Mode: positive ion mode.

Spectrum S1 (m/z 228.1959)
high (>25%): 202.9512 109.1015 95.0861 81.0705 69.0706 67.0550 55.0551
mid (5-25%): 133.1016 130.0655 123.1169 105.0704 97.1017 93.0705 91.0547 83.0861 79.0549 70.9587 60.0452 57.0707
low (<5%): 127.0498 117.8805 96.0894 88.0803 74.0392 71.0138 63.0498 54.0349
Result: Ion formula C13H26NO2+; adduct and structure open. tR 761 s. CE 55.
Possible structures for C13H25NO2 [M+H]+ (probability): 13-aminotridec-8-enoic acid, NCCCCC=CCCCCCCC(=O)O, p=0.12; 12-oxotridecanamide, CC(=O)CCCCCCCCCCC(N)=O, p=0.12; something else, p=0.76
Peak formulas, by exact mass: 54.0349 C3H4N+; 55.0551 C4H7+; 57.0707 C4H9+; 60.0452 C2H6NO+; 67.0550 C5H7+; 69.0706 C5H9+; 71.0138 C3H3O2+; 79.0549 C6H7+; 81.0705 C6H9+; 83.0861 C6H11+; 91.0547 C7H7+; 93.0705 C7H9+; 95.0861 C7H11+; 97.1017 C7H13+; 105.0704 C8H9+; 109.1015 C8H13+; 123.1169 C9H15+; 133.1016 C10H13+ loss of C3H13NO2

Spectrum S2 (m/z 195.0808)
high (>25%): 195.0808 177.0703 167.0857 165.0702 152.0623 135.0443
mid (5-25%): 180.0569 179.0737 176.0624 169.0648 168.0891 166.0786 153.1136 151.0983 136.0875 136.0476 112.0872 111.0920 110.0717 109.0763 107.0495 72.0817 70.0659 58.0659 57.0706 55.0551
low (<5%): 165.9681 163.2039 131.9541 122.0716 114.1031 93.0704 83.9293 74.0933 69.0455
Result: Ion formula C14H11O+; adduct and structure open. tR 762 s. CE 55.
Peak formulas, by exact mass: 107.0495 C7H7O+ loss of C7H4; 152.0623 C12H8+•; 165.0702 C13H9+ loss of CH2O; 167.0857 C13H11+ loss of CO; 169.0648 C12H9O+ loss of C2H2; 176.0624 C14H8+•; 177.0703 C14H9+ loss of H2O; 180.0569 C13H8O+•; 195.0808 C14H11O+ precursor

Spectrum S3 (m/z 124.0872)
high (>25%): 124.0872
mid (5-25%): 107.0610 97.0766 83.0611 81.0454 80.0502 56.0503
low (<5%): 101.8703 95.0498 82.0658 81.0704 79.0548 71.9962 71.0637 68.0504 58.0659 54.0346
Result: Ion formula C6H10N3+; adduct and structure open. tR 762 s. CE 55.
Peak formulas, by exact mass: 54.0346 C3H4N+ loss of C3H6N2; 56.0503 C3H6N+ loss of C3H4N2; 58.0659 C3H8N+ loss of C3H2N2; 68.0504 C4H6N+ loss of C2H4N2; 80.0502 C5H6N+ loss of CH4N2; 81.0454 C4H5N2+ loss of C2H5N; 82.0658 C5H8N+ loss of CH2N2; 83.0611 C4H7N2+ loss of C2H3N; 97.0766 C5H9N2+ loss of HCN; 107.0610 C6H7N2+ loss of NH3; 124.0872 C6H10N3+ precursor

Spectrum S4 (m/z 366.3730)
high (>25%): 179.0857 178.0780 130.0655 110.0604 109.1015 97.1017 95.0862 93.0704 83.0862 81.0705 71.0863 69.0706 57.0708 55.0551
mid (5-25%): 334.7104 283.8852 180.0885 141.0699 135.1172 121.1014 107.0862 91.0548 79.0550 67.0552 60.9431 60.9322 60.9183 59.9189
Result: Ion formula C24H48NO+; adduct and structure open. tR 763 s. CE 55.
Peak formulas, by exact mass: 55.0551 C4H7+; 57.0708 C4H9+; 67.0552 C5H7+; 69.0706 C5H9+; 71.0863 C5H11+; 79.0550 C6H7+; 81.0705 C6H9+; 83.0862 C6H11+; 91.0548 C7H7+; 93.0704 C7H9+; 95.0862 C7H11+; 97.1017 C7H13+; 107.0862 C8H11+; 109.1015 C8H13+; 121.1014 C9H13+; 135.1172 C10H15+

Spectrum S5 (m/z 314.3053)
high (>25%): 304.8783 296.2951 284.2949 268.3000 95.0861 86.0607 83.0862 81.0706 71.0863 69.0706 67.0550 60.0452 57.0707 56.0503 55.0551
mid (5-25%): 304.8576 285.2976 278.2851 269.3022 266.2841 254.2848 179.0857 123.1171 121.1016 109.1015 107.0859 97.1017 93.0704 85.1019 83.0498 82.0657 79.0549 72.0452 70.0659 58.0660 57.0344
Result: Ion formula C19H40NO2+; adduct and structure open. tR 764 s. CE 55.
Peak formulas, by exact mass: 55.0551 C4H7+; 56.0503 C3H6N+; 57.0344 C3H5O+; 57.0707 C4H9+; 58.0660 C3H8N+; 60.0452 C2H6NO+; 67.0550 C5H7+; 69.0706 C5H9+; 70.0659 C4H8N+; 71.0863 C5H11+; 72.0452 C3H6NO+; 79.0549 C6H7+; 81.0706 C6H9+; 82.0657 C5H8N+; 83.0498 C5H7O+; 83.0862 C6H11+; 85.1019 C6H13+; 86.0607 C4H8NO+; 93.0704 C7H9+; 95.0861 C7H11+; 97.1017 C7H13+; 107.0859 C8H11+; 109.1015 C8H13+; 121.1016 C9H13+; 123.1171 C9H15+; 254.2848 C17H36N+ loss of C2H4O2; 268.3000 C18H38N+ loss of CH2O2; 278.2851 C19H36N+ loss of 2 H2O; 296.2951 C19H38NO+ loss of H2O

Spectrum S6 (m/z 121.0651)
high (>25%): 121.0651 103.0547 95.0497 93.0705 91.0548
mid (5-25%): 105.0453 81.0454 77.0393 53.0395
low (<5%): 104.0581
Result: Ion formula C8H9O+; adduct and structure open. tR 765 s. CE 55.
Peak formulas, by exact mass: 53.0395 C4H5+ loss of C4H4O; 77.0393 C6H5+ loss of C2H4O; 91.0548 C7H7+ loss of CH2O; 93.0705 C7H9+ loss of CO; 95.0497 C6H7O+ loss of C2H2; 103.0547 C8H7+ loss of H2O; 121.0651 C8H9O+ precursor

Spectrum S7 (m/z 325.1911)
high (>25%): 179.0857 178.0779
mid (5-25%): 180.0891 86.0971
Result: Ion formula C20H25N2O2+; adduct and structure open. Likely class: Fluorenes. tR 765 s. CE 55.
Peak formulas, by exact mass: 86.0971 C5H12N+; 178.0779 C14H10+•; 179.0857 C14H11+

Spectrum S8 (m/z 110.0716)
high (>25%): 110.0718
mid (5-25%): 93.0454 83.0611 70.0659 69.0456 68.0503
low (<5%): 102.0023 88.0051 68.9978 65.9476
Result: Ion formula C5H8N3+; adduct and structure open. tR 766 s. CE 55.
Peak formulas, by exact mass: 68.0503 C4H6N+ loss of CH2N2; 69.0456 C3H5N2+ loss of C2H3N; 70.0659 C4H8N+ loss of CN2; 83.0611 C4H7N2+ loss of HCN; 93.0454 C5H5N2+ loss of NH3; 110.0718 C5H8N3+ precursor

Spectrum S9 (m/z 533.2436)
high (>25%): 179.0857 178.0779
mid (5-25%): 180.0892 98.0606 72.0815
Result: Ion formula C34H33N2O4+; adduct and structure open. tR 767 s. CE 55.
Peak formulas, by exact mass: 72.0815 C4H10N+; 98.0606 C5H8NO+; 178.0779 C14H10+•; 179.0857 C14H11+

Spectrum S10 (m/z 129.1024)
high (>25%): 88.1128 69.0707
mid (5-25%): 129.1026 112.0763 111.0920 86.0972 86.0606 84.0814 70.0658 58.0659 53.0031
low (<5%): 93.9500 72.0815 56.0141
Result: Ion formula C6H13N2O+; adduct and structure open. tR 767 s. CE 55.
Possible structures for C6H12N2O [M+H]+ (probability): 5-isocyanatopentan-1-amine, NCCCCCN=C=O, p=0.34; piperidine-1-carboxamide, NC(=O)N1CCCCC1, p=0.05; 1,3-diazocan-2-one, O=C1NCCCCCN1, p=0.04; something else, p=0.57
Peak formulas, by exact mass: 53.0031 C3HO+ loss of C3H12N2; 56.0141 C2H2NO+ loss of C4H11N; 58.0659 C3H8N+ loss of C3H5NO; 69.0707 C5H9+ loss of CH4N2O; 70.0658 C4H8N+ loss of C2H5NO; 72.0815 C4H10N+ loss of C2H3NO; 84.0814 C5H10N+ loss of CH3NO; 86.0606 C4H8NO+ loss of C2H5N; 86.0972 C5H12N+ loss of HNCO; 111.0920 C6H11N2+ loss of H2O; 112.0763 C6H10NO+ loss of NH3; 129.1026 C6H13N2O+ precursor

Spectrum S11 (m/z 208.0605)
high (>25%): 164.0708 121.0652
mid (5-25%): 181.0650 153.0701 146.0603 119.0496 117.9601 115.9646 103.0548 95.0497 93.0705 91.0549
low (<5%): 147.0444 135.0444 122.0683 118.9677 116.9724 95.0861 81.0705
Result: Ion formula C10H10NO4+; adduct and structure open. tR 767 s. CE 55.
Peak formulas, by exact mass: 91.0549 C7H7+; 93.0705 C7H9+; 95.0497 C6H7O+; 103.0548 C8H7+; 119.0496 C8H7O+ loss of C2H3NO3; 121.0652 C8H9O+ loss of C2HNO3; 146.0603 C9H8NO+ loss of CH2O3; 164.0708 C9H10NO2+ loss of CO2

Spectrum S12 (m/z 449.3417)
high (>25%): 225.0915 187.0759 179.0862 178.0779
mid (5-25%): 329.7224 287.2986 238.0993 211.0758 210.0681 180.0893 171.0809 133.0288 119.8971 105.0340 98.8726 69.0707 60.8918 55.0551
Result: Ion formula probably C31H45O2+. tR 771 s. CE 55.
Peak formulas, by exact mass: 55.0551 C4H7+; 69.0707 C5H9+; 105.0340 C7H5O+; 133.0288 C8H5O2+; 171.0809 C12H11O+; 178.0779 C14H10+•; 179.0862 C14H11+; 187.0759 C12H11O2+; 211.0758 C14H11O2+; 225.0915 C15H13O2+; 238.0993 C16H14O2+•

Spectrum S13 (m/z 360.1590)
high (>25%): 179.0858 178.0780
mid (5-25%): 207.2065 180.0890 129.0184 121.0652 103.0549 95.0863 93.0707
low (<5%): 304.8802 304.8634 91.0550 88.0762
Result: Ion formula C23H22NO3+; adduct and structure open. Likely class: Fluorenes. tR 772 s. CE 55.
Peak formulas, by exact mass: 91.0550 C7H7+; 93.0707 C7H9+; 95.0863 C7H11+; 103.0549 C8H7+; 121.0652 C8H9O+; 178.0780 C14H10+•; 179.0858 C14H11+

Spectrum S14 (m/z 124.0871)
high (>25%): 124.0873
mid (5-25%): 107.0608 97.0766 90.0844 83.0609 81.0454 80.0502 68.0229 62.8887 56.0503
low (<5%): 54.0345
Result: Ion formula C6H10N3+; adduct and structure open. tR 772 s. CE 55.
Peak formulas, by exact mass: 54.0345 C3H4N+ loss of C3H6N2; 56.0503 C3H6N+ loss of C3H4N2; 80.0502 C5H6N+ loss of CH4N2; 81.0454 C4H5N2+ loss of C2H5N; 83.0609 C4H7N2+ loss of C2H3N; 97.0766 C5H9N2+ loss of HCN; 107.0608 C6H7N2+ loss of NH3; 124.0873 C6H10N3+ precursor

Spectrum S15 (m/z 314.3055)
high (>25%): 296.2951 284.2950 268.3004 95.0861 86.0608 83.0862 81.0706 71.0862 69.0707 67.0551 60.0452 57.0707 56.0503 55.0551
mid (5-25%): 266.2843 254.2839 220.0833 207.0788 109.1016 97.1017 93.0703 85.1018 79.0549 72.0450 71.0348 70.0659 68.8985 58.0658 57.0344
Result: Ion formula C19H40NO2+; adduct and structure open. tR 775 s. CE 55.
Peak formulas, by exact mass: 55.0551 C4H7+; 56.0503 C3H6N+; 57.0344 C3H5O+; 57.0707 C4H9+; 58.0658 C3H8N+; 60.0452 C2H6NO+; 67.0551 C5H7+; 69.0707 C5H9+; 70.0659 C4H8N+; 71.0862 C5H11+; 72.0450 C3H6NO+; 79.0549 C6H7+; 81.0706 C6H9+; 83.0862 C6H11+; 85.1018 C6H13+; 86.0608 C4H8NO+; 93.0703 C7H9+; 95.0861 C7H11+; 97.1017 C7H13+; 109.1016 C8H13+; 268.3004 C18H38N+ loss of CH2O2; 284.2950 C18H38NO+ loss of CH2O; 296.2951 C19H38NO+ loss of H2O

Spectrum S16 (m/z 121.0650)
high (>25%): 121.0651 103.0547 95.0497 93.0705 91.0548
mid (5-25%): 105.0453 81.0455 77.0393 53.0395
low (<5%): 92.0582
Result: Ion formula C8H9O+; adduct and structure open. tR 775 s. CE 55.
Peak formulas, by exact mass: 53.0395 C4H5+ loss of C4H4O; 77.0393 C6H5+ loss of C2H4O; 91.0548 C7H7+ loss of CH2O; 93.0705 C7H9+ loss of CO; 95.0497 C6H7O+ loss of C2H2; 103.0547 C8H7+ loss of H2O; 121.0651 C8H9O+ precursor

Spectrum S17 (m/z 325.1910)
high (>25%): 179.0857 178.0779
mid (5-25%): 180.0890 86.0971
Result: Ion formula C20H25N2O2+; adduct and structure open. Likely class: Fluorenes. tR 776 s. CE 55.
Peak formulas, by exact mass: 86.0971 C5H12N+; 178.0779 C14H10+•; 179.0857 C14H11+

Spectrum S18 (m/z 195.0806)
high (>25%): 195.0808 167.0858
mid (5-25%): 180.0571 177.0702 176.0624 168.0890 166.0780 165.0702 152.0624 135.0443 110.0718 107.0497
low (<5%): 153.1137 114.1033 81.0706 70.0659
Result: Ion formula C14H11O+; adduct and structure open. tR 776 s. CE 55.
Peak formulas, by exact mass: 107.0497 C7H7O+ loss of C7H4; 152.0624 C12H8+•; 165.0702 C13H9+ loss of CH2O; 167.0858 C13H11+ loss of CO; 176.0624 C14H8+•; 177.0702 C14H9+ loss of H2O; 180.0571 C13H8O+•; 195.0808 C14H11O+ precursor

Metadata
Species: Bacteroides thetaiotaomicron
Instrument: Thermo Q-Exactive HF
Strain: ATCC 29148
Method: Fmoc-derivatization-LC-HRMS
Time: 24 h
Treatment: 13C-labelled inulin tracer
Material: microbial cells
Sample: sample source: Bacteroides thetaiotaomicron cells
Project: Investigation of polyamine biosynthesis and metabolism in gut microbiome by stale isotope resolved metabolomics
